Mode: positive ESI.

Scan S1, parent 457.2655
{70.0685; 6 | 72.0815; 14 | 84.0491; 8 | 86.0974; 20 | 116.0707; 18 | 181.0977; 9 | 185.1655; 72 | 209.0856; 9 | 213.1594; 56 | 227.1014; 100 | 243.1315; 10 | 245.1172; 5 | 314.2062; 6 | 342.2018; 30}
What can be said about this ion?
C21H37N4O7+; most likely C21H36N4O7 as [M+H]+. No structure assigned. Estimated probability 1.00. Retention time: 5.2 min.
Assigned peaks: 72.0815 C4H10N+; 86.0974 C5H12N+; 116.0707 C5H10NO2+; 181.0977 C9H13N2O2+; 185.1655 C10H21N2O+; 213.1594 C11H21N2O2+; 227.1014 C10H15N2O4+; 243.1315 C6H19N4O6+; 245.1172 C15H17O3+; 314.2062 C15H28N3O4+ (C6H9NO3 lost); 342.2018 C16H28N3O5+ (C5H9NO2 lost)
Chance of each structure for C21H36N4O7 [M+H]+: CC(C)CC(NC(=O)C(N)C(C)C)C(=O)NC(CCC(=O)O)C(=O)N1CCCC1C(=O)O (in silico) 8%; CCC(C)C(NC(=O)C(N)C(C)C)C(=O)NC(CCC(=O)O)C(=O)N1CCCC1C(=O)O (in silico) 5%; not listed 87%

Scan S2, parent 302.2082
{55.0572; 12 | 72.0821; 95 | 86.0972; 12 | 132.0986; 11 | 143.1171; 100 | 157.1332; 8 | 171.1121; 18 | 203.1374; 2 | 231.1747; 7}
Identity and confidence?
C14H28N3O4+; most likely C14H27N3O4 as [M+H]+. No structure assigned. Estimated probability 0.99. Retention time: 6.4 min.
Assigned peaks: 72.0821 C4H10N+; 86.0972 C5H12N+; 143.1171 C7H15N2O+ (C7H13NO3 lost); 157.1332 C8H17N2O+ (C6H11NO3 lost); 171.1121 C8H15N2O2+ (C6H13NO2 lost)
Chance of each structure for C14H27N3O4 [M+H]+: Ala-Val-Ile, CCC(C)C(NC(=O)C(NC(=O)C(C)N)C(C)C)C(=O)O 18%; Ala-Val-Leu, CC(C)CC(NC(=O)C(NC(=O)C(C)N)C(C)C)C(=O)O 12%; not listed 70%

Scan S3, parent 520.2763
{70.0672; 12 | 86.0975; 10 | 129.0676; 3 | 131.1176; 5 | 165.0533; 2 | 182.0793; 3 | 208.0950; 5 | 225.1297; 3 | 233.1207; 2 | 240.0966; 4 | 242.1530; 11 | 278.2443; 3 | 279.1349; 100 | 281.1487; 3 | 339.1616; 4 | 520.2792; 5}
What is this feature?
C25H38N5O7+; most likely C25H37N5O7 as [M+H]+. No structure assigned. Estimated probability 0.99. Retention time: 5.4 min.
Assigned peaks: 86.0975 C5H12N+; 131.1176 C6H15N2O+; 240.0966 C10H14N3O4+; 279.1349 C14H19N2O4+; 339.1616 C21H23O4+ (C4H15N5O3 lost); 520.2792 C25H38N5O7+ (precursor)
Chance of each structure for C25H37N5O7 [M+H]+: CC(C)CC(N)C(=O)NC(CCC(N)=O)C(=O)N1CCCC1C(=O)NC(Cc1ccc(O)cc1)C(=O)O (in silico) 6%; CCC(C)C(N)C(=O)NC(CCC(N)=O)C(=O)N1CCCC1C(=O)NC(Cc1ccc(O)cc1)C(=O)O (in silico) 4%; not listed 90%

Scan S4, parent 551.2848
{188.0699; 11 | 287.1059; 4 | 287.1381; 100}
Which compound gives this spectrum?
The ion is C28H40N4NaO6+. This ion alone may not settle the call. Estimated probability 0.96. Retention time: 5.3 min.

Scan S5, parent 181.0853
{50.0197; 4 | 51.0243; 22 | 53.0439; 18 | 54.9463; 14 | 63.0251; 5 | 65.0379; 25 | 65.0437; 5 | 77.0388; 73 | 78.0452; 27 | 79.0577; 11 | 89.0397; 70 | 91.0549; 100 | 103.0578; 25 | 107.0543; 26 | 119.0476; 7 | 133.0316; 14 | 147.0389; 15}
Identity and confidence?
C10H13O3+; most likely C10H12O3 as [M+H]+. No structure assigned. Estimated probability 0.90. Retention time: 6.0 min.
Assigned peaks: 65.0379 C5H5+ (C5H8O3 lost); 77.0388 C6H5+ (C4H8O3 lost); 89.0397 C7H5+ (C3H8O3 lost); 91.0549 C7H7+ (C3H6O3 lost)

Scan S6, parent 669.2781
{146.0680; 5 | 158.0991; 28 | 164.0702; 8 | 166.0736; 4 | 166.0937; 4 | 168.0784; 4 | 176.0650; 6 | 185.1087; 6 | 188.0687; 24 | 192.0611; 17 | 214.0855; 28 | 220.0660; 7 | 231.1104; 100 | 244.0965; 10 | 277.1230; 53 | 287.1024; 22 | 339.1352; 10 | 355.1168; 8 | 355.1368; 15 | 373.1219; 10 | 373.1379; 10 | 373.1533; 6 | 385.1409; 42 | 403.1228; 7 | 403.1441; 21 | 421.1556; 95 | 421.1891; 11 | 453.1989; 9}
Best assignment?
Ion C36H40F3N2O7+; neutral C36H39F3N2O7, RDBE 17; structure open. Retention time: 5.5 min.
Assigned peaks: 158.0991 C8H13FNO+; 164.0702 C9H10NO2+; 188.0687 C9H9F3N+; 192.0611 C11H8F2N+; 231.1104 C11H14F3N2+

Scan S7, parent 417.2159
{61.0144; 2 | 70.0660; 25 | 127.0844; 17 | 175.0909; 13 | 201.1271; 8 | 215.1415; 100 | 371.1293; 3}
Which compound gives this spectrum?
C18H33N4O5S+; most likely C18H32N4O5S as [M+H]+. No structure assigned. Class: Polypeptides. Estimated probability 0.95. Retention time: 6.5 min.
Assigned peaks: 70.0660 C4H8N+; 175.0909 C7H15N2OS+; 201.1271 C14H17O+; 215.1415 C13H17N3+•
Chance of each structure for C18H32N4O5S [M+H]+: CSCCC(NC(=O)C(C)N)C(=O)N1CCCC1C(=O)NC(C(=O)O)C(C)C (in silico) 14%; not listed 86%

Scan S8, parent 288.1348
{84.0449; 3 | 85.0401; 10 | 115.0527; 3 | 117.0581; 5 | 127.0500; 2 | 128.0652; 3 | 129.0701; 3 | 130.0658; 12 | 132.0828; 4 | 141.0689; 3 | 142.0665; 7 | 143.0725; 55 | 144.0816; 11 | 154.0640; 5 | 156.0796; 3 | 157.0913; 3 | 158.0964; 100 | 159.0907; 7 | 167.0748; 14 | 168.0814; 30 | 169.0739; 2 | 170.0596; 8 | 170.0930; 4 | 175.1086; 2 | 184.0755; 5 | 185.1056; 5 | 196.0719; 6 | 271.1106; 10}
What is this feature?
The ion is C15H18N3O3+. Class: Carboxylic acids and derivatives. Estimated probability 0.99. Retention time: 5.4 min.
Assigned peaks: 85.0401 C3H5N2O+; 130.0658 C9H8N+ (C6H10N2O3 lost); 142.0665 C10H8N+ (C5H10N2O3 lost); 143.0725 C10H9N+•; 144.0816 C10H10N+ (C5H8N2O3 lost); 158.0964 C11H12N+ (C4H6N2O3 lost); 168.0814 C12H10N+ (C3H8N2O3 lost); 170.0596 C11H8NO+ (C4H10N2O2 lost); 170.0930 C7H12N3O2+ (C8H6O lost); 184.0755 C12H10NO+ (C3H8N2O2 lost); 196.0719 C8H10N3O3+ (C7H8 lost)

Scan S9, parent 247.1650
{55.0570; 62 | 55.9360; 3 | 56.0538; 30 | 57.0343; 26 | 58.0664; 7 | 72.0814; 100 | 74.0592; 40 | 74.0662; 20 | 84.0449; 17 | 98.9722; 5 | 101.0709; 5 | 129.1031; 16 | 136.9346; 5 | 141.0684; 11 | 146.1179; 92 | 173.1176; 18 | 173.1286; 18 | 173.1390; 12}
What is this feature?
C11H23N2O4+; most likely C11H22N2O4 as [M+H]+. No structure assigned. Class: Carboxylic acids and derivatives. Estimated probability 0.97. Retention time: 6.4 min.
Assigned peaks: 57.0343 C3H5O+ (C8H18N2O3 lost); 58.0664 C3H8N+ (C8H15NO4 lost); 72.0814 C4H10N+ (C7H13NO4 lost); 74.0592 C3H8NO+ (C8H15NO3 lost); 84.0449 C4H6NO+ (C7H17NO3 lost); 101.0709 C4H9N2O+ (C7H14O3 lost); 129.1031 C6H13N2O+ (C5H10O3 lost); 146.1179 C7H16NO2+ (C4H7NO2 lost); 173.1176 C9H17O3+ (C2H6N2O lost); 173.1286 C8H17N2O2+ (C3H6O2 lost)
Chance of each structure for C11H22N2O4 [M+H]+: CCOC(=O)C(NC(=O)C(N)C(C)O)C(C)C (in silico) 21%; not listed 79%

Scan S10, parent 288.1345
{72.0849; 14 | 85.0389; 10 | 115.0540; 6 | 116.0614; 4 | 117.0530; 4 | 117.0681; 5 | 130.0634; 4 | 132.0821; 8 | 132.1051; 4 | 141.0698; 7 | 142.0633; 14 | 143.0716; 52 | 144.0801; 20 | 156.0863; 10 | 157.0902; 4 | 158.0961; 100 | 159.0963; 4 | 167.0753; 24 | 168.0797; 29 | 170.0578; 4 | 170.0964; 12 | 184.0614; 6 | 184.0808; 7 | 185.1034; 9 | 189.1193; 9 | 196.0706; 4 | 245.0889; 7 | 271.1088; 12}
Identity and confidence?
The ion is C15H18N3O3+. Class: Carboxylic acids and derivatives. Estimated probability 0.99. Retention time: 6.7 min.
Assigned peaks: 85.0389 C3H5N2O+; 115.0540 C9H7+ (C6H11N3O3 lost); 132.0821 C9H10N+ (C6H8N2O3 lost); 141.0698 C11H9+ (C4H9N3O3 lost); 143.0716 C7H11O3+ (C8H7N3 lost); 144.0801 C10H10N+ (C5H8N2O3 lost); 158.0961 C11H12N+ (C4H6N2O3 lost); 168.0797 C9H12O3+•; 170.0964 C12H12N+ (C3H6N2O3 lost); 271.1088 C15H15N2O3+ (NH3 lost)

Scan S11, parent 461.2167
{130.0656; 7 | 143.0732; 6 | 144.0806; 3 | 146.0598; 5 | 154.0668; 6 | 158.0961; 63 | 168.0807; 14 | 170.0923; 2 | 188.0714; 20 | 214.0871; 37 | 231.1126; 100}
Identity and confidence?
The ion is C26H29N4O4+. Estimated probability 1.00. Retention time: 5.5 min.
Assigned peaks: 130.0656 C9H8N+; 146.0598 C9H8NO+; 158.0961 C11H12N+; 168.0807 C12H10N+; 188.0714 C11H10NO2+; 214.0871 C13H12NO2+; 231.1126 C13H15N2O2+

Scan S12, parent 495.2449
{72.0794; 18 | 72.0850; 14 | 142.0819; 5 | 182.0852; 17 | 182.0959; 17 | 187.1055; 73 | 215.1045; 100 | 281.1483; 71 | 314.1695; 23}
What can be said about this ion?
C23H35N4O8+; most likely C23H34N4O8 as [M+H]+. No structure assigned. Class: Polypeptides. Estimated probability 0.98. Retention time: 5.9 min.
Assigned peaks: 182.0852 C12H10N2+•; 182.0959 C13H12N+; 215.1045 C9H15N2O4+; 281.1483 C14H21N2O4+
Chance of each structure for C23H34N4O8 [M+H]+: CC(C)C(NC(=O)C(N)CC(=O)O)C(=O)NC(C(=O)NC(Cc1ccc(O)cc1)C(=O)O)C(C)C (in silico) 13%; CCCC(NC(=O)C(N)CC(=O)O)C(=O)NC(C(=O)NC(Cc1ccc(O)cc1)C(=O)O)C(C)C 4%; not listed 83%

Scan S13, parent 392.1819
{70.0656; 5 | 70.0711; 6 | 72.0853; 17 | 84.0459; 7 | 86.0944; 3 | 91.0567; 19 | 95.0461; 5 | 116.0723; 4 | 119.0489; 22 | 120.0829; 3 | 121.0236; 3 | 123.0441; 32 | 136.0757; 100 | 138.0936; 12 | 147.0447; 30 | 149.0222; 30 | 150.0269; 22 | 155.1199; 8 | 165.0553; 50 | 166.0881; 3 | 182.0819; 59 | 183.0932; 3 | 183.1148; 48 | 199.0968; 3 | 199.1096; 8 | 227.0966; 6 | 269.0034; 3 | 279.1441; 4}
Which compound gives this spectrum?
The ion is C19H26N3O6+. Estimated probability 0.91. Retention time: 6.0 min.
Assigned peaks: 70.0656 C4H8N+; 119.0489 C8H7O+; 123.0441 C7H7O2+; 136.0757 C8H10NO+; 147.0447 C9H7O2+; 165.0553 C9H9O3+; 182.0819 C9H12NO3+; 199.1096 C9H15N2O3+ (C10H11NO3 lost)

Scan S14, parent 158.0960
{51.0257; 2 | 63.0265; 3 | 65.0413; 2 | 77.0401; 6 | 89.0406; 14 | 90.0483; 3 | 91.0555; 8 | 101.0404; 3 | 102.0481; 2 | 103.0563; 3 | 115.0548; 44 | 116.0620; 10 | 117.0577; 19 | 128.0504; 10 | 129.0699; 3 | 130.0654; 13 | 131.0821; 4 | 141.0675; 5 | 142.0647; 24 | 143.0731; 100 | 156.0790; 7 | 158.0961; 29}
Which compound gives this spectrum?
The ion is C11H12N+. Possibly formed in the source. Estimated probability 1.00. Retention time: 5.5 min.
Assigned peaks: 91.0555 C7H7+ (C4H5N lost); 115.0548 C9H7+ (C2H5N lost); 117.0577 C8H7N+•; 128.0504 C9H6N+ (C2H6 lost); 130.0654 C9H8N+ (C2H4 lost); 142.0647 C10H8N+ (CH4 lost); 143.0731 C10H9N+•; 158.0961 C11H12N+ (precursor)

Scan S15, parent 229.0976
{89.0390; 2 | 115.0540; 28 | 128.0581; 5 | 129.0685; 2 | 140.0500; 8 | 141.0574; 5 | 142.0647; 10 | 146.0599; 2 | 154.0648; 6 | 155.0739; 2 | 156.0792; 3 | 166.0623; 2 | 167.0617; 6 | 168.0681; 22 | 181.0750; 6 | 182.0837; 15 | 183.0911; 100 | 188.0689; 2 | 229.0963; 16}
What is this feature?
C13H13N2O2+; most likely C13H12N2O2 as [M+H]+. No structure assigned. Estimated probability 0.89. Retention time: 5.9 min.
Assigned peaks: 115.0540 C9H7+ (C4H6N2O2 lost); 140.0500 C10H6N+ (C3H7NO2 lost); 142.0647 C10H8N+ (C3H5NO2 lost); 154.0648 C11H8N+ (C2H5NO2 lost); 167.0617 C11H7N2+ (C2H6O2 lost); 168.0681 C11H8N2+•; 181.0750 C12H9N2+ (CH4O2 lost); 182.0837 C12H10N2+•; 183.0911 C12H11N2+ (CH2O2 lost); 229.0963 C13H13N2O2+ (precursor)
Chance of each structure for C13H12N2O2 [M+H]+: CC1=NC(C(=O)O)Cc2c1[nH]c1ccccc21 36%; CC1=NCC(C(=O)O)c2c1[nH]c1ccccc21 4%; not listed 60%

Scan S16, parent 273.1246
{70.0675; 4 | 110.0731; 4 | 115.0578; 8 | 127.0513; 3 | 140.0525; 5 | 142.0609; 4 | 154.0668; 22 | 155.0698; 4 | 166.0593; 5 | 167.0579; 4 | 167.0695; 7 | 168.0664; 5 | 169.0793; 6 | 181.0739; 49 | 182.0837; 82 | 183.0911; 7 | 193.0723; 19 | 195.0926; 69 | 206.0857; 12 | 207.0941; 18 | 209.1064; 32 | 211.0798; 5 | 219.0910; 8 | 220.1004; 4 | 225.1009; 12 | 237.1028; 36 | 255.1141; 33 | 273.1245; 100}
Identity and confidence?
C15H17N2O3+; most likely C15H16N2O3 as [M+H]+. No structure assigned. Estimated probability 0.97. Retention time: 6.0 min.
Assigned peaks: 127.0513 C5H7N2O2+ (C10H10O lost); 167.0695 C9H11O3+ (C6H6N2 lost); 168.0664 C8H10NO3+ (C7H7N lost); 181.0739 C9H11NO3+•; 182.0837 C12H10N2+•; 183.0911 C12H11N2+ (C3H6O3 lost); 195.0926 C13H11N2+ (C2H6O3 lost); 206.0857 C14H10N2+•; 209.1064 C14H13N2+ (CH2O2 + H2O lost); 219.0910 C15H11N2+ (3 H2O lost); 237.1028 C15H13N2O+ (2 H2O lost); 255.1141 C15H15N2O2+ (H2O lost); 273.1245 C15H17N2O3+ (precursor)
Chance of each structure for C15H16N2O3 [M+H]+: 4-(9H-Pyrido[3,4-b]indol-1-yl)-1,2,4-butanetriol, OCC(O)CC(O)c1nccc2c1[nH]c1ccccc12 19%; OCC(O)C(O)Cc1nccc2c1[nH]c1ccccc12 (in silico) 12%; not listed 69%

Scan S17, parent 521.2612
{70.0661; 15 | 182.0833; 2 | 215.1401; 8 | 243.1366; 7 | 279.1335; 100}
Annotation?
The ion is C25H37N4O8+. Estimated probability 0.99. Retention time: 6.5 min.
Assigned peaks: 70.0661 C4H8N+; 215.1401 C10H19N2O3+; 279.1335 C14H19N2O4+

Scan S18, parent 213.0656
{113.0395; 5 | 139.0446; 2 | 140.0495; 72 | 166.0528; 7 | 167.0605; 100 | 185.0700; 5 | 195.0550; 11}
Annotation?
C12H9N2O2+; most likely C12H8N2O2 as [M+H]+. No structure assigned. Estimated probability 0.99. Retention time: 5.5 min.
Assigned peaks: 113.0395 C9H5+ (C3H4N2O2 lost); 140.0495 C10H6N+ (C2H3NO2 lost); 167.0605 C11H7N2+ (CH2O2 lost); 185.0700 C11H9N2O+ (CO lost); 195.0550 C12H7N2O+ (H2O lost)

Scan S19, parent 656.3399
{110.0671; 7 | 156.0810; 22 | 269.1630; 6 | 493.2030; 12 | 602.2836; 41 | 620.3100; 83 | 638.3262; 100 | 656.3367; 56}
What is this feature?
The ion is best explained as C40H47FNO6+. Retention time: 6.1 min.
Assigned peaks: 602.2836 C40H39FO4+•; 620.3100 C40H44O6+•; 638.3262 C40H45FNO5+ (H2O lost); 656.3367 C40H47FNO6+ (precursor)

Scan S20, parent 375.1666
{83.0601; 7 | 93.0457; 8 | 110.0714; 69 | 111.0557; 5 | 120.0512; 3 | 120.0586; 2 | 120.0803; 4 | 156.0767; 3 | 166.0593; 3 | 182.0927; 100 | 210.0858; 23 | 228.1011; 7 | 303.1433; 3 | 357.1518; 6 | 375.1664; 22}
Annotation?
C18H23N4O5+; most likely C18H22N4O5 as [M+H]+. No structure assigned. Class: Polypeptides. Estimated probability 0.97. Retention time: 5.2 min.
Assigned peaks: 83.0601 C4H7N2+; 93.0457 C5H5N2+; 110.0714 C5H8N3+; 111.0557 C5H7N2O+; 120.0803 C8H10N+; 182.0927 C8H12N3O2+ (C10H11NO3 lost); 375.1664 C18H23N4O5+ (precursor)
Chance of each structure for C18H22N4O5 [M+H]+: CC(O)C(=O)NC(Cc1cnc[nH]1)C(=O)NC(Cc1ccccc1)C(=O)O (in silico) 16%; not listed 84%

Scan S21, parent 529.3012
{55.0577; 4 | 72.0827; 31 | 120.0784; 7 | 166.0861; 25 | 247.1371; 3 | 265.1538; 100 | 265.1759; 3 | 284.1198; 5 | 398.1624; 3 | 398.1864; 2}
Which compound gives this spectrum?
The ion is C28H41N4O6+. Class: Carboxylic acids and derivatives. Estimated probability 0.99. Retention time: 5.3 min.
Assigned peaks: 166.0861 C9H12NO2+; 265.1538 C14H21N2O3+; 284.1198 C19H14N3+

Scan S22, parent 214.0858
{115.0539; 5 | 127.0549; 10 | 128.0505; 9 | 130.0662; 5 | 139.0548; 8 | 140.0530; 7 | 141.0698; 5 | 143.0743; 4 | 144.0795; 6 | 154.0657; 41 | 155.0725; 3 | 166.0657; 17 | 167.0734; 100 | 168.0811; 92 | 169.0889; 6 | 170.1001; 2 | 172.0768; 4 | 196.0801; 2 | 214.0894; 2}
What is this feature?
The ion is C13H12NO2+. Estimated probability 1.00. Retention time: 5.5 min.
Assigned peaks: 115.0539 C9H7+ (C4H5NO2 lost); 127.0549 C10H7+ (C3H5NO2 lost); 128.0505 C9H6N+ (C4H6O2 lost); 130.0662 C9H8N+ (C4H4O2 lost); 139.0548 C11H7+ (C2H5NO2 lost); 141.0698 C11H9+ (C2H3NO2 lost); 154.0657 C11H8N+ (C2H4O2 lost); 166.0657 C12H8N+ (CH4O2 lost); 167.0734 C12H9N+•; 168.0811 C12H10N+ (CH2O2 lost)

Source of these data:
Source given for the study: vinegar
Instrument: Agilent 5977B,  TripleTOF5600
This injection: material: commercial vinegar
Data set: Comprehensive Metabolomic Comparison of Five Cereal Vinegars Using Non-Targeted and Chemical Isotope Labeling LC-MS Analysis
Keywords: GC-MS, LC-MS
Accession: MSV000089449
